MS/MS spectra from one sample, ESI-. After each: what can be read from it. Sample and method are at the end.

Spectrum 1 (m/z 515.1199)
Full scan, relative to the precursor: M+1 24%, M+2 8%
191.056 999 C7H11O6-
179.035 969 C9H7O4-
173.046 780 C7H9O5-
353.088 378 C16H17O9-
135.045 249 C8H7O2-
161.024 102 C9H5O3-
255.069 40
155.039 26
173.195 18
ID: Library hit: 3,4-di-O-caffeoylquinic acid; C25H24O12; [M-H]-; O=C(C=Cc1ccc(O)c(O)c1)OC1CC(O)(C(=O)O)CC(O)C1OC(=O)C=Cc1ccc(O)c(O)c1. The spectrum does not separate it from Isochlorogenic acid A (O=C(C=Cc1ccc(O)c(O)c1)OC1CC(O)(C(=O)O)CC(OC(=O)C=Cc2ccc(O)c(O)c2)C1O). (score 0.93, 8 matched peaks). Retention time: 4.9 min. CE 30.

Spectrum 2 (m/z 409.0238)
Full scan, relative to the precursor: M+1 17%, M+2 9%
314.043 999 C16H10O7-•
299.019 504
329.068 72
298.967 42
271.026 32
329.718 23
ID: Likely formula C17H14O10S ([M-H]-, ion C17H13O10S-). Retention time: 5.0 min. CE 30.

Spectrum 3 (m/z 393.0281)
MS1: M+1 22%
298.049 999 C16H10O6-•
283.025 681
313.072 247 C17H13O6- (loss of SO3)
255.029 110
ID: Likely formula C17H14O9S ([M-H]-, ion C17H13O9S-). Retention time: 5.0 min. CE 30.

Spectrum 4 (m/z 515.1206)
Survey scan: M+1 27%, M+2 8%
179.035 999 C9H7O4-
191.056 946 C7H11O6-
173.045 836 C7H9O5-
353.087 290 C16H17O9-
135.045 228 C8H7O2-
161.025 119 C9H5O3-
155.033 50
137.024 40 C7H5O3-
335.076 29 C16H15O8-
111.045 21
ID: Neutral formula C25H24O12 ([M-H]-); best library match 3,4-di-O-caffeoylquinic acid, SMILES O=C(C=Cc1ccc(O)c(O)c1)OC1CC(O)(C(=O)O)CC(O)C1OC(=O)C=Cc1ccc(O)c(O)c1. The spectrum does not separate it from Isochlorogenic acid A (O=C(C=Cc1ccc(O)c(O)c1)OC1CC(O)(C(=O)O)CC(OC(=O)C=Cc2ccc(O)c(O)c2)C1O). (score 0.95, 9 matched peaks). Retention time: 5.0 min. CE 30.

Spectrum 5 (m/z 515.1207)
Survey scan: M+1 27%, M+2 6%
179.035 999 C9H7O4-
191.056 961 C7H11O6-
173.045 688 C7H9O5-
353.089 280 C16H17O9-
135.045 247 C8H7O2-
155.034 66 C7H7O4-
161.024 57 C9H5O3-
137.975 45
335.075 44 C16H15O8-
242.942 17
ID: 3,4-di-O-caffeoylquinic acid, C25H24O12, [M-H]-, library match (level 2). SMILES O=C(C=Cc1ccc(O)c(O)c1)OC1CC(O)(C(=O)O)CC(O)C1OC(=O)C=Cc1ccc(O)c(O)c1 The spectrum does not separate it from Isochlorogenic acid A (O=C(C=Cc1ccc(O)c(O)c1)OC1CC(O)(C(=O)O)CC(OC(=O)C=Cc2ccc(O)c(O)c2)C1O). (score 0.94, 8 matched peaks). Retention time: 5.0 min. CE 30.

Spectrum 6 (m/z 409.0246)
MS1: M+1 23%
314.044 999 C16H10O7-•
299.020 442
271.026 124
329.066 113 C17H13O7- (loss of SO3)
168.044 71
ID: Likely formula C17H14O10S ([M-H]-, ion C17H13O10S-). Retention time: 5.1 min. CE 30.

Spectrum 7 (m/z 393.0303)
298.048 999 C16H10O6-•
283.024 515
313.076 325
298.167 144
ID: Likely formula C17H14O9S ([M-H]-, ion C17H13O9S-). Retention time: 5.2 min. CE 30.

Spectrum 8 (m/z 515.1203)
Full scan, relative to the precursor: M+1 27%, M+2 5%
179.035 999 C9H7O4-
191.056 690 C7H11O6-
173.046 663 C7H9O5-
353.088 326 C16H17O9-
135.045 158 C8H7O2-
155.036 48
335.076 45 C16H15O8-
255.063 37
ID: Level 2: 3,4-di-O-caffeoylquinic acid | C25H24O12 | [M-H]- | O=C(C=Cc1ccc(O)c(O)c1)OC1CC(O)(C(=O)O)CC(O)C1OC(=O)C=Cc1ccc(O)c(O)c1 Ambiguous: Isochlorogenic acid A (O=C(C=Cc1ccc(O)c(O)c1)OC1CC(O)(C(=O)O)CC(OC(=O)C=Cc2ccc(O)c(O)c2)C1O) fits too. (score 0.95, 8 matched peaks). Retention time: 5.2 min. CE 30.

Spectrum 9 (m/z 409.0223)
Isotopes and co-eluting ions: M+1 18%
314.042 999 C16H10O7-•
299.020 408
329.067 171 C17H13O7- (loss of SO3)
164.034 117
ID: Likely formula C17H14O10S ([M-H]-, ion C17H13O10S-). Retention time: 5.3 min. CE 30.

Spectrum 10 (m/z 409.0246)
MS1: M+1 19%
314.043 999 C16H10O7-•
299.020 456
375.118 127
271.023 111
367.184 47
ID: Likely formula C17H14O10S ([M-H]-, ion C17H13O10S-). Class: Flavonoids. Retention time: 5.3 min. CE 30.

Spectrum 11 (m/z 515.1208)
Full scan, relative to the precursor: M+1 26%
173.045 999 C7H9O5-
179.035 765 C9H7O4- caffeate
191.056 729 C7H11O6- quinate
353.089 421 C16H17O9-
135.045 272 C8H7O2- (piece *C=Cc1ccc(O)c(O)c1)
447.132 84
335.078 69 C16H15O8-
ID: C25H24O12, seen as [M-H]-. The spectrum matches 3,4-di-O-caffeoylquinic acid, O=C(C=Cc1ccc(O)c(O)c1)OC1CC(O)(C(=O)O)CC(O)C1OC(=O)C=Cc1ccc(O)c(O)c1 (MSI level 2). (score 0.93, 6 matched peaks). Retention time: 5.6 min. CE 30.

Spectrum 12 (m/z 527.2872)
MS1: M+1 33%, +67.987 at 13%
277.217 999 C18H29O2-
113.024 175 C5H5O3-
527.290 147 C27H43O10- precursor
249.062 137 C9H13O8-
267.072 88 C9H15O9-
223.083 46 C8H15O7-
117.019 44 C4H5O4-
175.025 42 C6H7O6-
277.317 35
ID: Likely formula C27H44O10 ([M-H]-, ion C27H43O10-). Retention time: 6.4 min. CE 30.
Chance of each structure for C27H44O10 [M-H]-: CCC=CCC=CCC=CCCCCCCCC(=O)OCC(O)COC1OC(C(=O)O)C(O)C(O)C1O (in silico) 0.13 | something else 0.87

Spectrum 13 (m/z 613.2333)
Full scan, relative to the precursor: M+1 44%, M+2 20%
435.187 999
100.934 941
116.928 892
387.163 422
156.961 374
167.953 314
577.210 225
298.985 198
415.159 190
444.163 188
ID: Not annotated. Retention time: 6.6 min. CE 30.

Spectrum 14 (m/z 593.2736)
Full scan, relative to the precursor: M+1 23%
152.995 999 C3H6O5P-
277.217 773 C18H29O2-
593.274 481 C27H46O12P- precursor
241.012 359 C6H10O8P-
315.049 277
223.001 151 C6H8O7P-
241.749 45
ID: [M-H]- of LPI 18:3, C27H47O12P (rule-based lipid annotation). Retention time: 6.7 min. CE 30.

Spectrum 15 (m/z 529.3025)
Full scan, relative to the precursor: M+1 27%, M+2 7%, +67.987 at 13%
279.232 999 C18H31O2-
529.306 211 C27H45O10- precursor
113.025 147 C5H5O3-
267.070 137
249.061 105 C9H13O8-
205.073 85 C8H13O6-
129.018 69 C5H5O4-
127.038 48
ID: Likely formula C27H46O10 ([M-H]-, ion C27H45O10-). Retention time: 6.7 min. CE 30.
Chance of each structure for C27H46O10 [M-H]-: CCCCCC=CCC=CCCCCCCCC(=O)OCC(O)COC1OC(C(=O)O)C(O)C(O)C1O 0.16 | something else 0.84

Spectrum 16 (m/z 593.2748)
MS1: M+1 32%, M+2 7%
152.995 999 C3H6O5P-
277.218 925 C18H29O2-
593.274 659 C27H46O12P- precursor
241.012 409 C6H10O8P-
315.049 396
223.001 209 C6H8O7P-
171.006 44 C3H8O6P-
259.023 43 C6H12O9P-
333.058 32
277.313 32
ID: [M-H]- of LPI 18:3, C27H47O12P (rule-based lipid annotation). Double-bond position and branching are not determined. Retention time: 6.9 min. CE 30.

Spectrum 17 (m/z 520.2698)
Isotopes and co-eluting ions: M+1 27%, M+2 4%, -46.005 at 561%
152.996 999 C3H6O5P-
171.006 53 C3H8O6P-
433.240 38
153.065 26
153.090 20
279.232 20
153.077 16
150.979 16
ID: Ion formula C24H43NO9P-; adduct and structure open. Retention time: 6.9 min. CE 30.

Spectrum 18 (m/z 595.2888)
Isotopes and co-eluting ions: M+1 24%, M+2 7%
152.995 999 C3H6O5P-
279.233 995 C18H31O2-
595.289 825 C27H48O12P- precursor
241.012 497 C6H10O8P-
315.048 443 C9H16O10P-
223.002 175
ID: lysophosphatidylinositol; LPI 18:2; C27H49O12P; [M-H]-. Double-bond position and branching are not determined. Retention time: 7.2 min. CE 30.

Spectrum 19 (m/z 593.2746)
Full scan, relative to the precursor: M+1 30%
277.217 999 C18H29O2-
593.274 895 C27H46O12P- precursor
241.012 604 C6H10O8P-
152.995 566 C3H6O5P-
315.051 255 C16H11O7-
413.211 133 C21H34O6P-
392.784 27
ID: Lipid: LPI 18:3 (C27H47O12P, [M-H]-). Retention time: 7.2 min. CE 30.

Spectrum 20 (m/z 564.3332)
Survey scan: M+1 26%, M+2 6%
279.233 999 C18H31O2-
504.310 165 C25H47NO7P- (loss of C2H4O2)
282.254 57
224.070 51 C7H15NO5P-
281.251 49
242.080 36
279.348 13
279.314 13
279.814 12
ID: LPC 18:2, C26H50NO7P, [M+HCOO]-; lysophosphatidylcholine by its class-specific fragments. Retention time: 7.2 min. CE 30.

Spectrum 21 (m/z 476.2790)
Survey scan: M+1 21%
476.279 999 C23H43NO7P- precursor
171.006 960 C3H8O6P-
152.995 560 C3H6O5P-
402.243 251
ID: Ion formula C23H43NO7P-; adduct and structure open. Retention time: 7.3 min. CE 30.

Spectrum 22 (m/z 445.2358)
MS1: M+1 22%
277.217 999 C18H29O2-
167.011 53 C4H8O5P-
233.227 50 C17H29-
110.986 48 CH4O4P-
185.023 32
ID: Likely formula C22H39O7P ([M-H]-, ion C22H38O7P-). Retention time: 7.3 min. CE 30.
Chance of each structure for C22H39O7P [M-H]-: CCC=CCC=CCC=CCCCCCCCC(=O)OCC(O)COP(=O)(O)OC (in silico) 0.13 | CCC=CCC=CCC=CCCCCCCCC(=O)OC(CO)COP(=O)(O)OC (in silico) 0.04 | something else 0.83

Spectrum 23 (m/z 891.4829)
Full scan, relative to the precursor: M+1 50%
445.237 999
277.217 598 C18H29O2-
445.336 21
277.344 21
445.379 20
116.928 17
445.364 11
ID: Ion formula C44H77O14P2-; adduct and structure open. Another ion of the same compound would help confirm this. Retention time: 7.4 min. CE 30.

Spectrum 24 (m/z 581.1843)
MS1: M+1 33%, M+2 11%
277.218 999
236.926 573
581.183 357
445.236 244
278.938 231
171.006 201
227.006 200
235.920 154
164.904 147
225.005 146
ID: No annotation. Retention time: 7.4 min. CE 30.

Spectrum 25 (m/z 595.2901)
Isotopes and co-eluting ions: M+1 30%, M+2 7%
279.233 999 C18H31O2-
595.290 834 C27H48O12P- precursor
152.995 489 C3H6O5P-
241.012 413 C6H10O8P-
315.049 255
415.227 93 C21H36O6P-
223.001 31
279.341 22
241.114 17
220.249 15
ID: [M-H]- of LPI 18:2, C27H49O12P (rule-based lipid annotation). Retention time: 7.5 min. CE 30.

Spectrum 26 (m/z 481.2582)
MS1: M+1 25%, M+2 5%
245.043 999 C6H14O8P-
152.996 650 C3H6O5P-
253.217 214 C16H29O2-
171.006 166 C3H8O6P-
245.143 29
245.122 23
227.033 21
153.062 13
ID: [M-H]- of LPG 16:1, C22H43O9P (rule-based lipid annotation). The chain is known only by its carbons and double bonds. Retention time: 7.5 min. CE 30.

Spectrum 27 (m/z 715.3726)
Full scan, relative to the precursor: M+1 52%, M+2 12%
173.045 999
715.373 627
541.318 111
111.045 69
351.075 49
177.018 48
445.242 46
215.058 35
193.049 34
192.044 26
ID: Unknown. Retention time: 7.6 min. CE 30.

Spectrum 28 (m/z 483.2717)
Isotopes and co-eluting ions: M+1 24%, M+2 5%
255.233 999 C16H31O2-
152.995 122 C3H6O5P-
247.048 37
245.044 26
483.272 23 C22H44O9P- precursor
246.046 21
171.005 14
255.320 14
227.032 12
155.000 11
ID: LPG 16:0, C22H45O9P, [M-H]-; lysophosphatidylglycerol by its class-specific fragments. Retention time: 7.7 min. CE 30.

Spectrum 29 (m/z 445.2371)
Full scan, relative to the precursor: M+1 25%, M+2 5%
277.218 999 C18H29O2-
167.011 97 C4H8O5P-
110.985 43 CH4O4P-
185.022 23
277.335 19
275.202 14
233.227 12
259.206 12
277.317 12
ID: Likely formula C22H39O7P ([M-H]-, ion C22H38O7P-). Retention time: 7.7 min. CE 30.
Chance of each structure for C22H39O7P [M-H]-: CCC=CCC=CCC=CCCCCCCCC(=O)OCC(O)COP(=O)(O)OC (in silico) 0.13 | CCC=CCC=CCC=CCCCCCCCC(=O)OC(CO)COP(=O)(O)OC (in silico) 0.04 | something else 0.83

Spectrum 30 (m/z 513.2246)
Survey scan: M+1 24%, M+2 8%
277.218 999 C18H29O2-
167.011 82
277.317 59
185.023 41
445.236 25
277.733 20
110.986 17
ID: Likely formula C22H39O7P ([M-H+HCOONa]-, ion C23H39NaO9P-). Another ion of the same compound would help confirm this. Retention time: 7.7 min. CE 30.

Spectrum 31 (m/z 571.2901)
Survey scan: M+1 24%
255.233 999 C16H31O2-
571.292 727 C25H48O12P- precursor
152.995 444 C3H6O5P-
241.012 391 C6H10O8P-
315.050 205
ID: Ion formula C25H48O12P-; adduct and structure open. Class: Glycerophospholipids. Retention time: 7.7 min. CE 30.

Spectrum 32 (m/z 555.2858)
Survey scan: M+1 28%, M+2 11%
555.286 999 C25H47O11S- precursor
225.008 122 C6H9O7S-
164.986 40 C4H5O5S-
299.044 37 C9H15O9S-
206.997 16 C6H7O6S-
148.992 15 C4H5O4S-
152.986 14 C3H5O5S-
255.233 12 C16H31O2-
125.024 8 C6H5O3-
134.975 6 C3H3O4S-
ID: Ion formula C25H47O11S-; adduct and structure open. Class: Glycerolipids. Retention time: 7.7 min. CE 30.

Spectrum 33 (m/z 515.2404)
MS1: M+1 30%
279.233 999 C18H31O2-
347.260 40
179.035 23
279.320 23
191.055 18
279.341 15
447.254 13
185.021 13
280.265 10
ID: Likely formula C22H41O7P ([M-H+HCOONa]-, ion C23H41NaO9P-). Another ion of the same compound would help confirm this. Retention time: 7.8 min. CE 30.

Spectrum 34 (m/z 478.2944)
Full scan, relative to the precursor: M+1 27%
478.295 999 C23H45NO7P- precursor
152.995 687 C3H6O5P-
171.006 599 C3H8O6P-
404.256 236 C20H39NO5P- (loss of C3H6O2)
ID: Ion formula C23H45NO7P-; adduct and structure open. Retention time: 7.8 min. CE 30.

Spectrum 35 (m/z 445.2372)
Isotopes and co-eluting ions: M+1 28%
277.218 999 C18H29O2-
167.011 73 C4H8O5P-
110.985 41 CH4O4P-
185.023 33
277.310 30
277.324 19
233.228 18
275.202 17
ID: Likely formula C22H39O7P ([M-H]-, ion C22H38O7P-). Retention time: 7.8 min. CE 30.
Chance of each structure for C22H39O7P [M-H]-: CCC=CCC=CCC=CCCCCCCCC(=O)OCC(O)COP(=O)(O)OC (in silico) 0.13 | CCC=CCC=CCC=CCCCCCCCC(=O)OC(CO)COP(=O)(O)OC (in silico) 0.04 | something else 0.83

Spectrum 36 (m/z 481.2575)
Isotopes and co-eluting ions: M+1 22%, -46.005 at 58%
245.043 999 C6H14O8P-
152.995 695 C3H6O5P-
253.219 211
171.006 123 C3H8O6P-
ID: Ion formula C22H42O9P-; adduct and structure open. Retention time: 7.9 min. CE 30.

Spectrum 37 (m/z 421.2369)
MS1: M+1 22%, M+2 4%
185.022 999 C4H10O6P-
110.985 400 CH4O4P-
152.996 88 C3H6O5P-
253.217 81 C16H29O2-
167.012 13
185.114 12
185.104 11
ID: Likely formula C20H39O7P ([M-H]-, ion C20H38O7P-). Class: Glycerophospholipids. Retention time: 7.9 min. CE 30.
Chance of each structure for C20H39O7P [M-H]-: CCCCCCC=CCCCCCCCC(=O)OCC(O)COP(=O)(O)OC (in silico) 0.17 | something else 0.83

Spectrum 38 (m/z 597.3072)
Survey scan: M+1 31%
597.306 999 C27H50O12P- precursor
281.249 914 C18H33O2-
152.996 689 C3H6O5P-
241.011 485 C6H10O8P-
315.049 331
417.240 109 C21H38O6P-
223.000 78 C6H8O7P-
447.810 40
ID: [M-H]- of LPI 18:1, C27H51O12P (rule-based lipid annotation). Double-bond position and branching are not determined. Retention time: 7.9 min. CE 30.

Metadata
Organism or sample type: Ipomoea batatas
Instrument: Shimadzu LCMS-9030
Extract: 80% methanol
Method: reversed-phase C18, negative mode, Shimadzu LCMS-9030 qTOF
Strain: Bellevue
Material: leaves
Sample: chromatography: Reversed phase; Shim pack Velox C18 (100 x 2.1 mm, 2.7 um); number: 2
Dataset: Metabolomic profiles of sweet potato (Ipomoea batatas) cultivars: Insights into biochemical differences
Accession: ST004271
